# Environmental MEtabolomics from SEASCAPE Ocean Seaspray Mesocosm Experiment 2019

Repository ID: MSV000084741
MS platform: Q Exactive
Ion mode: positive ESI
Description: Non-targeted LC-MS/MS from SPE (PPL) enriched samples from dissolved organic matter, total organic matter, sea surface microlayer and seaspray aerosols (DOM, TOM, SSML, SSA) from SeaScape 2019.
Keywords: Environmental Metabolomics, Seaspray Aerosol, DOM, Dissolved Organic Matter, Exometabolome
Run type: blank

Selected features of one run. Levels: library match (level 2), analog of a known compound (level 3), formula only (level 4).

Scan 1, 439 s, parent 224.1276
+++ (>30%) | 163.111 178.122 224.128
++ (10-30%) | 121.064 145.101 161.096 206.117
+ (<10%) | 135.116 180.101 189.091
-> Composition C12H18NO3+; not identified further. Confidence 1.00.
Fragment ions: m/z 121.064 C8H9O+; m/z 135.116 C10H15+ loss of C2H3NO3; m/z 145.101 C11H13+ loss of CH5NO3; m/z 161.096 C11H13O+ loss of CH5NO2; m/z 163.111 C11H15O+ loss of CH3NO2; m/z 178.122 C11H16NO+ loss of CH2O2; m/z 180.101 C10H14NO2+ loss of C2H4O; m/z 189.091 C12H13O2+ loss of H2O + NH3; m/z 206.117 C12H16NO2+ loss of H2O; m/z 224.128 C12H18NO3+ precursor

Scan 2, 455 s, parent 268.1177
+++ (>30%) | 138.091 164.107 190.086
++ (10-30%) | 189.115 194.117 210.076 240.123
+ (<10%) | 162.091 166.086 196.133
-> Composition C13H18NO5+; not identified further. Confidence 0.99.
Fragment ions: m/z 138.091 C8H12NO+; m/z 162.091 C10H12NO+; m/z 164.107 C10H14NO+; m/z 166.086 C9H12NO2+; m/z 189.115 C12H15NO+•; m/z 190.086 C11H12NO2+ loss of C2H6O3; m/z 194.117 C11H16NO2+ loss of C2H2O3; m/z 196.133 C11H18NO2+ loss of C2O3; m/z 210.076 C10H12NO4+ loss of C3H6O; m/z 240.123 C12H18NO4+ loss of CO

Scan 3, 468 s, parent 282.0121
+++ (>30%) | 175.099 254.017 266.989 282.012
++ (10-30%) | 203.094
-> C12H13BrNO2+; most likely C12H12BrNO2 as [M+H]+. No structure assigned. Confidence 0.99.
Fragment ions: m/z 175.099 C11H13NO+•; m/z 203.094 C12H13NO2+•; m/z 254.017 C11H13BrNO+ loss of CO; m/z 266.989 C11H10BrNO2+•; m/z 282.012 C12H13BrNO2+ precursor

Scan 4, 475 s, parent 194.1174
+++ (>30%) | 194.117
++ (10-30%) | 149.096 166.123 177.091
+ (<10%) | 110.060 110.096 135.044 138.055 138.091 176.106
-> Composition C11H16NO2+; not identified further. Confidence 1.00.
Fragment ions: m/z 110.060 C6H8NO+ loss of C5H8O; m/z 110.096 C7H12N+ loss of C4H4O2; m/z 135.044 C8H7O2+ loss of C3H9N; m/z 138.055 C7H8NO2+ loss of C4H8; m/z 138.091 C8H12NO+ loss of C3H4O; m/z 149.096 C10H13O+ loss of CH3NO; m/z 166.123 C10H16NO+ loss of CO; m/z 176.106 C11H14NO+ loss of H2O; m/z 177.091 C11H13O2+ loss of NH3; m/z 194.117 C11H16NO2+ precursor

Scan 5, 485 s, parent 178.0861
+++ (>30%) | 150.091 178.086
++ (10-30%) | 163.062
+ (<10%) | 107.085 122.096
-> C10H12NO2+; most likely C10H11NO2 as [M+H]+. No structure assigned. Confidence 0.78.
Fragment ions: m/z 107.085 C8H11+ loss of C2HNO2; m/z 122.096 C8H12N+ loss of C2O2; m/z 150.091 C9H12NO+ loss of CO; m/z 163.062 C9H9NO2+•; m/z 178.086 C10H12NO2+ precursor

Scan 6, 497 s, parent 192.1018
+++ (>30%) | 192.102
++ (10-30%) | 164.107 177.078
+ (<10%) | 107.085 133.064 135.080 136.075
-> Composition C11H14NO2+; not identified further. Confidence 0.99.
Fragment ions: m/z 107.085 C8H11+ loss of C3H3NO2; m/z 133.064 C9H9O+ loss of C2H5NO; m/z 135.080 C9H11O+ loss of C2H3NO; m/z 136.075 C8H10NO+ loss of C3H4O; m/z 164.107 C10H14NO+ loss of CO; m/z 177.078 C10H11NO2+•; m/z 192.102 C11H14NO2+ precursor

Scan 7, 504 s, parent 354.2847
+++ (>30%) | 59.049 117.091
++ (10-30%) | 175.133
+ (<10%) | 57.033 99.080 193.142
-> C17H40NO6+; most likely C17H36O6 as [M+NH4]+. No structure assigned. Confidence 0.94.
Fragment ions: m/z 57.033 C3H5O+; m/z 59.049 C3H7O+; m/z 99.080 C6H11O+; m/z 117.091 C6H13O2+; m/z 175.133 C9H19O3+
Chance of each structure for C17H36O6 [M+NH4]+: CCOCC(C)OCC(C)OCC(C)OCC(C)OCC(C)O (46%); CCOC(C)COC(C)COC(C)COC(C)COC(C)CO (29%); other (25%)

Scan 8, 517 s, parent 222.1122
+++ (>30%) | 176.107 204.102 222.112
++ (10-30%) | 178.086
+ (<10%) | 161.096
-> C12H16NO3+; most likely C12H15NO3 as [M+H]+. No structure assigned. Confidence 0.87.
Fragment ions: m/z 161.096 C11H13O+ loss of CH3NO2; m/z 176.107 C11H14NO+ loss of CH2O2; m/z 178.086 C10H12NO2+ loss of C2H4O; m/z 204.102 C12H14NO2+ loss of H2O; m/z 222.112 C12H16NO3+ precursor

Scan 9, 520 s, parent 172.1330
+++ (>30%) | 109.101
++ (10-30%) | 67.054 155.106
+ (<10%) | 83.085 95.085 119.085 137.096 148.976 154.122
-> Composition C9H18NO2+; not identified further. Likely class: Lactones. Confidence 1.00.
Fragment ions: m/z 67.054 C5H7+; m/z 83.085 C6H11+ loss of C3H7NO2; m/z 95.085 C7H11+ loss of C2H7NO2; m/z 109.101 C8H13+ loss of CH5NO2; m/z 119.085 C9H11+ loss of 2 H2O + NH3; m/z 137.096 C9H13O+ loss of H2O + NH3; m/z 154.122 C9H16NO+ loss of H2O; m/z 155.106 C9H15O2+ loss of NH3

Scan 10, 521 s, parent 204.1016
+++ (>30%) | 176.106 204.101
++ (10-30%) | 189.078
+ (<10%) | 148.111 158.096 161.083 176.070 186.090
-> Composition C12H14NO2+; not identified further. Confidence 1.00.
Fragment ions: m/z 148.111 C10H14N+ loss of C2O2; m/z 158.096 C11H12N+ loss of CH2O2; m/z 176.070 C10H10NO2+ loss of C2H4; m/z 176.106 C11H14NO+ loss of CO; m/z 186.090 C12H12NO+ loss of H2O; m/z 189.078 C11H11NO2+•; m/z 204.101 C12H14NO2+ precursor

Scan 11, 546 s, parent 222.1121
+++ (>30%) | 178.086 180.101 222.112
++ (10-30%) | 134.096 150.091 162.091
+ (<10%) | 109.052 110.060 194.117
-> C12H16NO3+; most likely C12H15NO3 as [M+H]+. No structure assigned. Confidence 0.85.
Fragment ions: m/z 110.060 C6H8NO+; m/z 134.096 C9H12N+ loss of C3H4O3; m/z 150.091 C9H12NO+ loss of C3H4O2; m/z 162.091 C10H12NO+ loss of C2H4O2; m/z 178.086 C10H12NO2+ loss of C2H4O; m/z 180.101 C10H14NO2+ loss of C2H2O; m/z 194.117 C11H16NO2+ loss of CO; m/z 222.112 C12H16NO3+ precursor

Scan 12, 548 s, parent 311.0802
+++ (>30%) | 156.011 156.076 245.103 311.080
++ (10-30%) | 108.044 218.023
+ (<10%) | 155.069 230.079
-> Putatively Sulfadimethoxine (C12H14N4O4S, [M+H]+): COc1cc(NS(=O)(=O)c2ccc(N)cc2)nc(OC)n1 Regioisomers cannot be ruled out by MS2.
Fragment ions: m/z 108.044 C6H6NO+; m/z 156.011 C6H6NO2S+ (piece *S(=O)(=O)c1ccc(N)cc1); m/z 156.076 C6H10N3O2+ (piece *Nc1cc(OC)nc(OC)n1); m/z 218.023 C6H8N3O4S+ (piece *S(=O)(=O)Nc1cc(OC)nc(OC)n1); m/z 245.103 C12H13N4O2+ loss of H2O2S; m/z 311.080 C12H15N4O4S+ precursor

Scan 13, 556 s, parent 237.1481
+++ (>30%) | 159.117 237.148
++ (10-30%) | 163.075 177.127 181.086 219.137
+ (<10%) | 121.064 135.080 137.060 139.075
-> Composition C14H21O3+; not identified further. Confidence 1.00.
Fragment ions: m/z 121.064 C8H9O+; m/z 135.080 C9H11O+; m/z 137.060 C8H9O2+; m/z 139.075 C8H11O2+ loss of C6H10O; m/z 159.117 C12H15+ loss of C2H6O3; m/z 163.075 C10H11O2+ loss of C4H10O; m/z 177.127 C12H17O+ loss of C2H4O2; m/z 181.086 C10H13O3+ loss of C4H8; m/z 219.137 C14H19O2+ loss of H2O; m/z 237.148 C14H21O3+ precursor

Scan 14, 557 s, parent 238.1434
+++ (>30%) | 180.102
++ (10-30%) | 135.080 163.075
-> Composition C13H20NO3+; not identified further. Confidence 0.99.
Fragment ions: m/z 135.080 C9H11O+; m/z 163.075 C10H11O2+ loss of C3H9NO; m/z 180.102 C10H14NO2+ loss of C3H6O

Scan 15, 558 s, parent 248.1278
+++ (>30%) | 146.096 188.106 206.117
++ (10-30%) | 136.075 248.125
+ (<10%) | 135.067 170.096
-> C14H18NO3+; most likely C14H17NO3 as [M+H]+. No structure assigned. Confidence 0.91.
Fragment ions: m/z 136.075 C8H10NO+; m/z 146.096 C10H12N+; m/z 170.096 C12H12N+ loss of C2H6O3; m/z 188.106 C12H14NO+ loss of C2H4O2; m/z 206.117 C12H16NO2+ loss of C2H2O; m/z 248.125 C14H18NO3+ precursor

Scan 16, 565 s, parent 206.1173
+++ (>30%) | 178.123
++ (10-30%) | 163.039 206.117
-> Composition C12H16NO2+; not identified further. Confidence 0.99.
Fragment ions: m/z 178.123 C11H16NO+ loss of CO; m/z 206.117 C12H16NO2+ precursor

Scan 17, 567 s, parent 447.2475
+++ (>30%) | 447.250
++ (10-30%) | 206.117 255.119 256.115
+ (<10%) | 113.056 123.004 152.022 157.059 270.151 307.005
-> No annotation.

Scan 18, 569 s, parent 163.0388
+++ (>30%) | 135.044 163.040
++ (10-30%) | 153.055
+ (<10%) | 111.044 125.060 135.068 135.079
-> Composition C9H7O3+; not identified further. May be an in-source fragment. Confidence 0.94.
Fragment ions: m/z 135.044 C8H7O2+ loss of CO; m/z 163.040 C9H7O3+ precursor

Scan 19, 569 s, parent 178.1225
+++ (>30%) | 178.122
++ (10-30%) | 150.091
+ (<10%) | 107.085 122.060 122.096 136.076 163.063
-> Composition C11H16NO+; not identified further. Confidence 1.00.
Fragment ions: m/z 107.085 C8H11+ loss of C3H5NO; m/z 122.060 C7H8NO+ loss of C4H8; m/z 122.096 C8H12N+ loss of C3H4O; m/z 136.076 C8H10NO+ loss of C3H6; m/z 150.091 C9H12NO+ loss of C2H4; m/z 178.122 C11H16NO+ precursor

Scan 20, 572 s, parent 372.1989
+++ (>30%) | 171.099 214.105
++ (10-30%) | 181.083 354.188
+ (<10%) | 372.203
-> Formula only (level 4): ion C16H31NNaO7+; adduct uncertain.
Fragment ions: m/z 171.099 C7H16NaO3+; m/z 181.083 C8H14NaO3+; m/z 214.105 C8H17NNaO4+; m/z 354.188 C16H29NNaO6+ loss of H2O

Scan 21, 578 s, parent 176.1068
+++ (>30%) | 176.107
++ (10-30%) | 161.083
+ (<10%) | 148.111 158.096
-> Composition C11H14NO+; not identified further. Confidence 1.00.
Fragment ions: m/z 148.111 C10H14N+ loss of CO; m/z 158.096 C11H12N+ loss of H2O; m/z 161.083 C10H11NO+•; m/z 176.107 C11H14NO+ precursor

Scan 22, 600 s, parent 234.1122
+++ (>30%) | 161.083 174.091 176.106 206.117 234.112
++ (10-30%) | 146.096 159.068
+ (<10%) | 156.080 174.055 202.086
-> Composition C13H16NO3+; not identified further. Confidence 1.00.
Fragment ions: m/z 146.096 C10H12N+ loss of C3H4O3; m/z 156.080 C11H10N+ loss of C2H6O3; m/z 159.068 C10H9NO+•; m/z 161.083 C10H11NO+•; m/z 174.055 C10H8NO2+ loss of C3H8O; m/z 174.091 C11H12NO+ loss of C2H4O2; m/z 176.106 C11H14NO+ loss of C2H2O2; m/z 202.086 C12H12NO2+ loss of CH4O; m/z 206.117 C12H16NO2+ loss of CO; m/z 234.112 C13H16NO3+ precursor

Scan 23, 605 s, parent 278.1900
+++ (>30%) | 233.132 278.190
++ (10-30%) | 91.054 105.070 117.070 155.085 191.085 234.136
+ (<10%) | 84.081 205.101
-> Neutral formula C20H23N ([M+H]+); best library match Amitriptyline, SMILES c12ccccc1C(=CCCN(C)C)c1ccccc1CC2.
Fragment ions: m/z 84.081 C5H10N+; m/z 91.054 C7H7+ benzyl/tropylium; m/z 105.070 C8H9+; m/z 117.070 C9H9+; m/z 155.085 C12H11+; m/z 191.085 C15H11+ loss of C5H13N; m/z 205.101 C16H13+ (piece *C=C1c2ccccc2CCc2ccccc21); m/z 233.132 C18H17+ loss of C2H7N; m/z 278.190 C20H24N+ precursor

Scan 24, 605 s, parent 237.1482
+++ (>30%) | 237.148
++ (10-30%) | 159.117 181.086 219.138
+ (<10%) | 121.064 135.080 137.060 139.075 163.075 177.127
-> Composition C14H21O3+; not identified further. Confidence 1.00.
Fragment ions: m/z 121.064 C8H9O+; m/z 135.080 C9H11O+; m/z 137.060 C8H9O2+; m/z 139.075 C8H11O2+ loss of C6H10O; m/z 159.117 C12H15+ loss of C2H6O3; m/z 163.075 C10H11O2+ loss of C4H10O; m/z 177.127 C12H17O+ loss of C2H4O2; m/z 181.086 C10H13O3+ loss of C4H8; m/z 219.138 C14H19O2+ loss of H2O; m/z 237.148 C14H21O3+ precursor

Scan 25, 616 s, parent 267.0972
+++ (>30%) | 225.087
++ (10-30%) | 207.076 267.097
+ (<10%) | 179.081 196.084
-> C12H15N2O5+; most likely C12H14N2O5 as [M+H]+. No structure assigned. Confidence 0.94.
Fragment ions: m/z 179.081 C9H11N2O2+ loss of C3H4O3; m/z 207.076 C10H11N2O3+ loss of C2H4O2; m/z 225.087 C10H13N2O4+ loss of C2H2O; m/z 267.097 C12H15N2O5+ precursor

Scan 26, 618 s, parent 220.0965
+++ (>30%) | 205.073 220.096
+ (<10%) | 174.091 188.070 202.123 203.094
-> Composition C12H14NO3+; not identified further. Confidence 0.99.
Fragment ions: m/z 174.091 C11H12NO+ loss of CH2O2; m/z 188.070 C11H10NO2+ loss of CH4O; m/z 205.073 C11H11NO3+•; m/z 220.096 C12H14NO3+ precursor

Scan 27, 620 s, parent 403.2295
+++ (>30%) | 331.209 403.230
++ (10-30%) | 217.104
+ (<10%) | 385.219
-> C18H36NaO8+; most likely C18H36O8 as [M+Na]+. No structure assigned. Confidence 0.96.
Fragment ions: m/z 217.104 C8H18NaO5+; m/z 331.209 C15H32NaO6+ loss of C3H4O2; m/z 385.219 C18H34NaO7+ loss of H2O; m/z 403.230 C18H36NaO8+ precursor
Chance of each structure for C18H36O8 [M+Na]+: CCC(C)COCCOCCOCCOCCOCCOCCC(=O)O (9%); CCCCCOCCOCCOCCOCCOCCOCCC(=O)O (5%); other (86%)

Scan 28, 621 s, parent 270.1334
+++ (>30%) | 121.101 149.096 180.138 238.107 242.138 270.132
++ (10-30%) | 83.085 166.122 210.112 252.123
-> Composition C13H20NO5+; not identified further. Confidence 0.99.
Fragment ions: m/z 83.085 C6H11+; m/z 121.101 C9H13+; m/z 149.096 C10H13O+; m/z 166.122 C10H16NO+; m/z 180.138 C11H18NO+ loss of C2H2O4; m/z 210.112 C11H16NO3+ loss of C2H4O2; m/z 238.107 C12H16NO4+ loss of CH4O; m/z 242.138 C12H20NO4+ loss of CO; m/z 252.123 C13H18NO4+ loss of H2O; m/z 270.132 C13H20NO5+ precursor

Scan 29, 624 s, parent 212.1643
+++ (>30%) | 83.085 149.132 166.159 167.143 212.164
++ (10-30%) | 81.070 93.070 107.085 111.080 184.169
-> Composition C12H22NO2+; not identified further. Confidence 1.00.
Fragment ions: m/z 81.070 C6H9+; m/z 83.085 C6H11+; m/z 93.070 C7H9+; m/z 107.085 C8H11+; m/z 111.080 C7H11O+; m/z 149.132 C11H17+ loss of CH5NO2; m/z 166.159 C11H20N+ loss of CH2O2; m/z 167.143 C11H19O+ loss of CH3NO; m/z 184.169 C11H22NO+ loss of CO; m/z 212.164 C12H22NO2+ precursor

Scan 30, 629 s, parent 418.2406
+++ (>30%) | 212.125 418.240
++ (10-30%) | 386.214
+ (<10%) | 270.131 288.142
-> Composition C18H37NNaO8+; not identified further. This ion alone may not settle the call. Confidence 0.93.
Fragment ions: m/z 212.125 C9H19NNaO3+; m/z 270.131 C11H21NNaO5+; m/z 288.142 C11H23NNaO6+; m/z 386.214 C17H33NNaO7+ loss of CH4O; m/z 418.240 C18H37NNaO8+ precursor

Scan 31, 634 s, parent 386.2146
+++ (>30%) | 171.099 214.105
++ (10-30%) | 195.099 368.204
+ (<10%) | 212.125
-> Formula only (level 4): ion C17H33NNaO7+; adduct uncertain.
Fragment ions: m/z 171.099 C7H16NaO3+; m/z 195.099 C9H16NaO3+; m/z 212.125 C9H19NNaO3+; m/z 214.105 C8H17NNaO4+; m/z 368.204 C17H31NNaO6+ loss of H2O

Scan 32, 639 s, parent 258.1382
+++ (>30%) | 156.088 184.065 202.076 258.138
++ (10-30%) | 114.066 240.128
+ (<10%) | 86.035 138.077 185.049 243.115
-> C10H19N5OS, seen as [M+H]+. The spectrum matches Terbutrynesulfoxide, CCNc1nc(NC(C)(C)C)nc(S(C)=O)n1 (MSI level 2). Stereochemistry is not determined.
Fragment ions: m/z 114.066 C4H8N3O+; m/z 138.077 C5H8N5+; m/z 156.088 C5H10N5O+; m/z 184.065 C6H10N5S+ loss of C4H10O; m/z 185.049 C6H9N4OS+ (piece *c1nc(NCC)nc(S(C)=O)n1); m/z 202.076 C6H12N5OS+ (piece *Nc1nc(NCC)nc(S(C)=O)n1); m/z 240.128 C10H18N5S+ loss of H2O; m/z 258.138 C10H20N5OS+ precursor

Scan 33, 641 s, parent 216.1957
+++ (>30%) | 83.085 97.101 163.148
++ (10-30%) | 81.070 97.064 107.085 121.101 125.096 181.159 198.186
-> Composition C12H26NO2+; not identified further. Confidence 1.00.
Fragment ions: m/z 81.070 C6H9+; m/z 83.085 C6H11+; m/z 97.064 C6H9O+; m/z 97.101 C7H13+; m/z 107.085 C8H11+; m/z 121.101 C9H13+ loss of C3H13NO2; m/z 163.148 C12H19+ loss of 2 H2O + NH3; m/z 181.159 C12H21O+ loss of H2O + NH3

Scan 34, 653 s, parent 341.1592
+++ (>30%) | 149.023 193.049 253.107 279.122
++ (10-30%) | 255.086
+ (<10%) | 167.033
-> C17H25O7+; most likely C17H24O7 as [M+H]+. No structure assigned. Confidence 0.96.
Fragment ions: m/z 149.023 C8H5O3+; m/z 167.033 C8H7O4+; m/z 193.049 C10H9O4+; m/z 253.107 C13H17O5+ loss of C4H8O2; m/z 255.086 C12H15O6+ loss of C5H10O; m/z 279.122 C15H19O5+ loss of C2H6O2

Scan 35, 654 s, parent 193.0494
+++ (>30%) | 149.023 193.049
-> Composition C10H9O4+; not identified further. Confidence 0.98.
Fragment ions: m/z 149.023 C8H5O3+ loss of C2H4O; m/z 193.049 C10H9O4+ precursor
Chance of each structure: 4-[(2-hydroxyethoxy)carbonyl]benzoic acid, O=C(O)c1ccc(C(=O)OCCO)cc1 as [M+H-H2O]+ (14%); 3,4-dihydro-2,5-benzodioxocine-1,6-dione, O=C1OCCOC(=O)c2ccccc21 as [M+H]+ (9%); 3,6-dioxabicyclo[6.3.1]dodeca-1(12),8,10-triene-2,7-dione, O=C1OCCOC(=O)c2cccc1c2 as [M+H]+ (7%); 3,6-dioxabicyclo[6.2.2]dodeca-1(10),8,11-triene-2,7-dione, O=C1OCCOC(=O)c2ccc1cc2 as [M+H]+ (5%); other (65%)

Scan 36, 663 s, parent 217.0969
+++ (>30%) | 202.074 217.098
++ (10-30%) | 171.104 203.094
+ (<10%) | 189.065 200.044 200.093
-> C12H13N2O2+; most likely C12H12N2O2 as [M+H]+. No structure assigned. Confidence 0.91.
Fragment ions: m/z 189.065 C10H9N2O2+ loss of C2H4; m/z 202.074 C11H10N2O2+•; m/z 217.098 C12H13N2O2+ precursor

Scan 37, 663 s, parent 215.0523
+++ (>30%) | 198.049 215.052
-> Composition C13H11OS+; not identified further. Confidence 0.96.
Fragment ions: m/z 198.049 C13H10S+•; m/z 215.052 C13H11OS+ precursor
Chance of each structure for C13H10OS [M+H]+: 9H-thioxanthene 10-oxide, O=S1c2ccccc2Cc2ccccc21 (18%); 1-methyldibenzothiophene 5-oxide, Cc1cccc2c1-c1ccccc1S2=O (9%); 2-methyldibenzothiophene 5-oxide, Cc1ccc2c(c1)-c1ccccc1S2=O (8%); other (65%)

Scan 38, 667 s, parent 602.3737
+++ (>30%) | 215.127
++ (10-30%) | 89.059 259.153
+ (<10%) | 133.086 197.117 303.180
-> C27H56NO13+; most likely C27H52O13 as [M+NH4]+. No structure assigned. Confidence 0.98.
Fragment ions: m/z 89.059 C4H9O2+; m/z 133.086 C6H13O3+; m/z 197.117 C11H17O3+; m/z 215.127 C11H19O4+; m/z 259.153 C13H23O5+; m/z 303.180 C15H27O6+
Chance of each structure for C27H52O13 [M+NH4]+: O=C(O)CCCCCCCC(=O)OCCOCCOCCOCCOCCOCCOCCOCCOCCO (in silico) (15%); O=C(CCCCCCCC(=O)OCCOCCOCCOCCOCCO)OCCOCCOCCOCCO (in silico) (7%); other (78%)
